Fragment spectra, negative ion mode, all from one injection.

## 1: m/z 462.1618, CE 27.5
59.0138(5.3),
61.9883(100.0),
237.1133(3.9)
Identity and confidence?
Precursor ion composition C19H28NO12-; no structure assigned.
Fragment ions: 59.0138 C2H3O2-

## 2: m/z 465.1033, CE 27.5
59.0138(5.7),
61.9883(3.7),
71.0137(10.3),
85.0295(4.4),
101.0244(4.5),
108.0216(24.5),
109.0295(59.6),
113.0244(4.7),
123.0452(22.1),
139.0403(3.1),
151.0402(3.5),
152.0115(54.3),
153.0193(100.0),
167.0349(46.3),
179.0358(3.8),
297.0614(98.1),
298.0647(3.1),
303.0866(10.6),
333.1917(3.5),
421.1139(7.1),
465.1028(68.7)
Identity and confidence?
Composition C21H21O12-; not identified further.
Fragment ions: 59.0138 C2H3O2-; 71.0137 C3H3O2-; 85.0295 C4H5O2-; 101.0244 C4H5O3-; 108.0216 C6H4O2-•; 109.0295 C6H5O2-; 113.0244 C5H5O3-; 123.0452 C7H7O2-; 152.0115 C7H4O4-•; 153.0193 C7H5O4-; 167.0349 C8H7O4-; 297.0614 C13H13O8- (C8H8O4 lost); 303.0866 C16H15O6- (C5H6O6 lost); 421.1139 C20H21O10- (CO2 lost); 465.1028 C21H21O12- precursor

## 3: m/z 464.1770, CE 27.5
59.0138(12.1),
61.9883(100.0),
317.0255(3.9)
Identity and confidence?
The ion is best explained as C19H30NO12-.
Fragment ions: 59.0138 C2H3O2-

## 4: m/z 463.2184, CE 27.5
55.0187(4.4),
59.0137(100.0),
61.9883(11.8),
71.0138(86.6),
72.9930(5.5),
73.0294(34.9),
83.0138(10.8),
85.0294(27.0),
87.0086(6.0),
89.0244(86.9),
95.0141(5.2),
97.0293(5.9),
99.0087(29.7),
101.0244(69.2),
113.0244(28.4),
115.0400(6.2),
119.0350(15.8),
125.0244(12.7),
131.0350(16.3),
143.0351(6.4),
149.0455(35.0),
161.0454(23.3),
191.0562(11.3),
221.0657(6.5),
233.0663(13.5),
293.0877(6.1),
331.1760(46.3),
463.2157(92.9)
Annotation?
Level 3: C21H36O11 | [M-H]- | CC12CCC(C(OC3OC(COC4OCC(O)(CO)C4O)C(O)C(O)C3O)C1)C(C)(C)O2 or isomer. Class: Organic oxygen compounds / Organooxygen compounds. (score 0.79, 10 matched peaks).
Fragment ions: 59.0137 C2H3O2-; 71.0138 C3H3O2-; 73.0294 C3H5O2-; 85.0294 C4H5O2-; 89.0244 C3H5O3-; 101.0244 C4H5O3-; 113.0244 C5H5O3-; 161.0454 C6H9O5-; 293.0877 C11H17O9- (C10H18O2 lost); 331.1760 C16H27O7- (C5H8O4 lost); 463.2157 C21H35O11- precursor

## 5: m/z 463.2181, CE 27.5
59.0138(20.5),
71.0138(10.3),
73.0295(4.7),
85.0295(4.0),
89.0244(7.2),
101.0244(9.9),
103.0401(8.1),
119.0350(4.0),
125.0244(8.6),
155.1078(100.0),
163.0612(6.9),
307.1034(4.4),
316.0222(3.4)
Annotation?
Ion formula probably C21H35O11-.
Fragment ions: 59.0138 C2H3O2-; 71.0138 C3H3O2-; 73.0295 C3H5O2-; 85.0295 C4H5O2-; 89.0244 C3H5O3-; 101.0244 C4H5O3-; 103.0401 C4H7O3-; 119.0350 C4H7O4-; 125.0244 C6H5O3-; 155.1078 C9H15O2-; 163.0612 C6H11O5-; 307.1034 C12H19O9- (C9H16O2 lost)

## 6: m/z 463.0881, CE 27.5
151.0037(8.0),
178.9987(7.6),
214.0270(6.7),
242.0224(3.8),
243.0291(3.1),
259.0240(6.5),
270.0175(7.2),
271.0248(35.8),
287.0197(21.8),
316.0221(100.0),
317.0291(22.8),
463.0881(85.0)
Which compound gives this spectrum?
C21H20O12, seen as [M-H]-. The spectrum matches Myricitrin, CC1OC(Oc2c(-c3cc(O)c(O)c(O)c3)oc3cc(O)cc(O)c3c2=O)C(O)C(O)C1O (MSI level 2). Stereochemistry is not determined.
Fragment ions: 243.0291 C13H7O5-; 259.0240 C13H7O6-; 316.0221 C15H8O8-•; 463.0881 C21H19O12- precursor

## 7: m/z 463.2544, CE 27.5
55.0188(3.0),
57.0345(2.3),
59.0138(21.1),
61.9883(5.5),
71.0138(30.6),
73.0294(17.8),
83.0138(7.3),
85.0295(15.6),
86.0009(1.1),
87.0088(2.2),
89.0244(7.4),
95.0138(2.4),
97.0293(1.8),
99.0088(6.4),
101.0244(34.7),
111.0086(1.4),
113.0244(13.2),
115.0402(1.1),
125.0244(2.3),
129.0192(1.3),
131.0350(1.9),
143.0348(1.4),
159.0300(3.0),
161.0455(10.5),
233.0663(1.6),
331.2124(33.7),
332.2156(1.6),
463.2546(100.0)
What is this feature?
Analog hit: 1-Octen-3-yl primeveroside | C=CC(CCCCC)OC1OC(COC2OCC(O)C(O)C2O)C(O)C(O)C1O | [M-H]- | delta +42.0470 | +C3H6. That gives C22H40O10 ([M-H]-). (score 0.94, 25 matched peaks).
Fragment ions: 57.0345 C3H5O-; 59.0138 C2H3O2-; 71.0138 C3H3O2-; 73.0294 C3H5O2-; 83.0138 C4H3O2-; 85.0295 C4H5O2-; 87.0088 C3H3O3-; 89.0244 C3H5O3-; 95.0138 C5H3O2-; 97.0293 C5H5O2-; 99.0088 C4H3O3-; 101.0244 C4H5O3-; 111.0086 C5H3O3-; 113.0244 C5H5O3-; 115.0402 C5H7O3-; 125.0244 C6H5O3-; 129.0192 C5H5O4-; 131.0350 C5H7O4-; 143.0348 C6H7O4-; 159.0300 C6H7O5-; 161.0455 C6H9O5-; 233.0663 C9H13O7-; 331.2124 C17H31O6- (C5H8O4 lost); 463.2546 C22H39O10- precursor

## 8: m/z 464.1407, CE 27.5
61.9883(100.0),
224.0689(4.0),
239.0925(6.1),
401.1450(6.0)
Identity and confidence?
Level 4: C18H26NO13-.
Fragment ions: 239.0925 C12H15O5-

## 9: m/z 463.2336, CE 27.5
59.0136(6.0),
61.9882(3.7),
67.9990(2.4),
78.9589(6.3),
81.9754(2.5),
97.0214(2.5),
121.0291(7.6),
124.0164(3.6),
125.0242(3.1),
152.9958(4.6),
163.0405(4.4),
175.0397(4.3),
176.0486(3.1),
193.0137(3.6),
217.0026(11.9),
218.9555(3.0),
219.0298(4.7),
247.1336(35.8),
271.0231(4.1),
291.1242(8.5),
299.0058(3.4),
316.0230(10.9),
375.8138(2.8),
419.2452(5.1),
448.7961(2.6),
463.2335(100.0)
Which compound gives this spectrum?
Composition C25H35O8-; not identified further.
Fragment ions: 59.0136 C2H3O2-; 121.0291 C7H5O2-; 124.0164 C6H4O3-•; 125.0242 C6H5O3-; 163.0405 C9H7O3-; 175.0397 C10H7O3-; 193.0137 C9H5O5-; 219.0298 C11H7O5-; 247.1336 C15H19O3-; 291.1242 C16H19O5- (C9H16O3 lost); 419.2452 C24H35O6- (CO2 lost); 463.2335 C25H35O8- precursor

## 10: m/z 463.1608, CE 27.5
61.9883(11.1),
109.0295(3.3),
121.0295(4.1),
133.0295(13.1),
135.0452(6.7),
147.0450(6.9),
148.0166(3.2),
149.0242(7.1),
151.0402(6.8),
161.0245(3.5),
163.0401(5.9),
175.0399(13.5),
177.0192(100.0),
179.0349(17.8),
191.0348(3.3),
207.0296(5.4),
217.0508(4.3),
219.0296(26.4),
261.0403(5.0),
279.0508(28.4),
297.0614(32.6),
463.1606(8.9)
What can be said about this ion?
Composition C23H27O10-; not identified further.
Fragment ions: 121.0295 C7H5O2-; 133.0295 C8H5O2-; 135.0452 C8H7O2-; 147.0450 C9H7O2-; 149.0242 C8H5O3-; 151.0402 C8H7O3-; 163.0401 C9H7O3-; 175.0399 C10H7O3-; 177.0192 C9H5O4-; 179.0349 C9H7O4-; 207.0296 C10H7O5-; 217.0508 C12H9O4-; 219.0296 C11H7O5-; 261.0403 C13H9O6-; 279.0508 C13H11O7- (C10H16O3 lost); 297.0614 C13H13O8- (C10H14O2 lost); 463.1606 C23H27O10- precursor

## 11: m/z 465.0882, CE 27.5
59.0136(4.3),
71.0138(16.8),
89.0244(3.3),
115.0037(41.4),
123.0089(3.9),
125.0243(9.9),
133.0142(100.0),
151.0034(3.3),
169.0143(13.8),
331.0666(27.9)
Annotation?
Ion formula probably C17H21O15-.
Fragment ions: 59.0136 C2H3O2-; 71.0138 C3H3O2-; 115.0037 C4H3O4-; 125.0243 C6H5O3-; 133.0142 C4H5O5-; 169.0143 C7H5O5-; 331.0666 C13H15O10- (C4H6O5 lost)

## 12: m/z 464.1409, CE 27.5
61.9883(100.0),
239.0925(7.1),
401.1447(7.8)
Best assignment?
Formula only (level 4): ion C18H26NO13-; adduct uncertain.
Fragment ions: 239.0925 C12H15O5-

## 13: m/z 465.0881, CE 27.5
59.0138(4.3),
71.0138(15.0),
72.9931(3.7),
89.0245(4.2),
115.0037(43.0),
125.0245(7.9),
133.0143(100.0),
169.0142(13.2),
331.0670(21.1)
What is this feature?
Ion formula probably C17H21O15-.
Fragment ions: 59.0138 C2H3O2-; 71.0138 C3H3O2-; 89.0245 C3H5O3-; 115.0037 C4H3O4-; 125.0245 C6H5O3-; 133.0143 C4H5O5-; 169.0142 C7H5O5-; 331.0670 C13H15O10- (C4H6O5 lost)

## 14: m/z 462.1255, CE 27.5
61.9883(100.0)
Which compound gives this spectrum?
Formula only (level 4): ion C18H24NO13-; adduct uncertain.

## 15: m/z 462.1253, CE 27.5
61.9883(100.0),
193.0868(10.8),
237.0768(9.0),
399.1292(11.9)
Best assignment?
Level 4: C18H24NO13-.
Fragment ions: 193.0868 C11H13O3-; 237.0768 C12H13O5-

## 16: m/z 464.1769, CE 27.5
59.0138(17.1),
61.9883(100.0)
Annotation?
Level 4: C19H30NO12-.
Fragment ions: 59.0138 C2H3O2-

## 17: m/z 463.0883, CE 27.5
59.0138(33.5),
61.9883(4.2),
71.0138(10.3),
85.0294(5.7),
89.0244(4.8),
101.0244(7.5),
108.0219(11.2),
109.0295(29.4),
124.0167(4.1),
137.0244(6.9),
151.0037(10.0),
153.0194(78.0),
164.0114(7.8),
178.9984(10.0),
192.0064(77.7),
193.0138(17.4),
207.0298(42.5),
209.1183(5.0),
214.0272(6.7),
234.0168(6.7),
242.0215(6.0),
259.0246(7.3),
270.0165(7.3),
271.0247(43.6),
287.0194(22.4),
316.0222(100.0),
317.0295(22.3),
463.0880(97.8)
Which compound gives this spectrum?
[M-H]- of C21H20O12: Myricitrin, CC1OC(Oc2c(-c3cc(O)c(O)c(O)c3)oc3cc(O)cc(O)c3c2=O)C(O)C(O)C1O, or an isomer much like it.
Candidates for C21H20O12 [M-H]-, with the chance of each: Myricitrin, CC1OC(Oc2c(-c3cc(O)c(O)c(O)c3)oc3cc(O)cc(O)c3c2=O)C(O)C(O)C1O, p=0.44; CC1OC(O)C(O)C(O)C1Oc1c(-c2cc(O)c(O)c(O)c2)oc2cc(O)cc(O)c2c1=O, p=0.08; CC1C(Oc2c(-c3cc(O)c(O)c(O)c3)oc3cc(O)cc(O)c3c2=O)OC(O)C(O)C1O, p=0.04; CC1OC(Oc2c(-c3ccc(O)c(O)c3)oc3c(c2=O)=C(O)C(=O)C(O)C=3)C(O)C(O)C1O, p=0.03; something else, p=0.41
Fragment ions: 59.0138 C2H3O2-; 71.0138 C3H3O2-; 85.0294 C4H5O2-; 89.0244 C3H5O3-; 101.0244 C4H5O3-; 108.0219 C6H4O2-•; 109.0295 C6H5O2-; 137.0244 C7H5O3-; 153.0194 C7H5O4-; 193.0138 C9H5O5-; 207.0298 C10H7O5-; 259.0246 C13H7O6-; 316.0222 C15H8O8-•; 317.0295 C15H9O8- (C6H10O4 lost); 463.0880 C21H19O12- precursor

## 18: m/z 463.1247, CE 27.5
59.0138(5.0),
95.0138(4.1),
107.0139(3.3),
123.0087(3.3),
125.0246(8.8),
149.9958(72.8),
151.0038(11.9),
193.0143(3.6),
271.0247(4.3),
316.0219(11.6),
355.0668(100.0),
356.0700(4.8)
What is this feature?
Ion formula probably C22H23O11-.
Fragment ions: 59.0138 C2H3O2-; 95.0138 C5H3O2-; 125.0246 C6H5O3-; 316.0219 C15H8O8-•; 355.0668 C15H15O10- (C7H8O lost)

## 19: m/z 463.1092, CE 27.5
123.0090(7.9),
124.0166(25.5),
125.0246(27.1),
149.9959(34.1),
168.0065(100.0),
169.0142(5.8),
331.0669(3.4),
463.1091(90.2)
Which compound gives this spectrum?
Ion C18H23O14-, likely [M-H]- of C18H24O14; structure open. Likely class: Benzene and substituted derivatives.
Fragment ions: 124.0166 C6H4O3-•; 125.0246 C6H5O3-; 168.0065 C7H4O5-•; 169.0142 C7H5O5-; 463.1091 C18H23O14- precursor

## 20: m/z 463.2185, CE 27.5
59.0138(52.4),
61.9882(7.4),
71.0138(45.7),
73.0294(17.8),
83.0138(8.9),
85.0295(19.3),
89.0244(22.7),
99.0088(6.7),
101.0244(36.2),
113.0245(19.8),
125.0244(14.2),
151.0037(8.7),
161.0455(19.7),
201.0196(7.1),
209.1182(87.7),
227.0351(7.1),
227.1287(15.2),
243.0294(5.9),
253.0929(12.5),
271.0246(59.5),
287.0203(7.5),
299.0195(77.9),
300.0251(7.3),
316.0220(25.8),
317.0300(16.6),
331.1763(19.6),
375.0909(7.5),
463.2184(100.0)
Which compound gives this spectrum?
Ion C21H35O11-, likely [M-H]- of C21H36O11; structure open.
Fragment ions: 59.0138 C2H3O2-; 71.0138 C3H3O2-; 73.0294 C3H5O2-; 83.0138 C4H3O2-; 85.0295 C4H5O2-; 89.0244 C3H5O3-; 99.0088 C4H3O3-; 101.0244 C4H5O3-; 113.0245 C5H5O3-; 125.0244 C6H5O3-; 161.0455 C6H9O5-; 209.1182 C12H17O3-; 227.0351 C13H7O4-; 227.1287 C12H19O4-; 243.0294 C13H7O5-; 253.0929 C9H17O8-; 331.1763 C16H27O7- (C5H8O4 lost); 463.2184 C21H35O11- precursor

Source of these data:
Source given for the study: Ardisia japonica
MS platform: Q Exactive
Title: Reference metabolome of Ardisia japonica, several tissues, redundant spectra removed
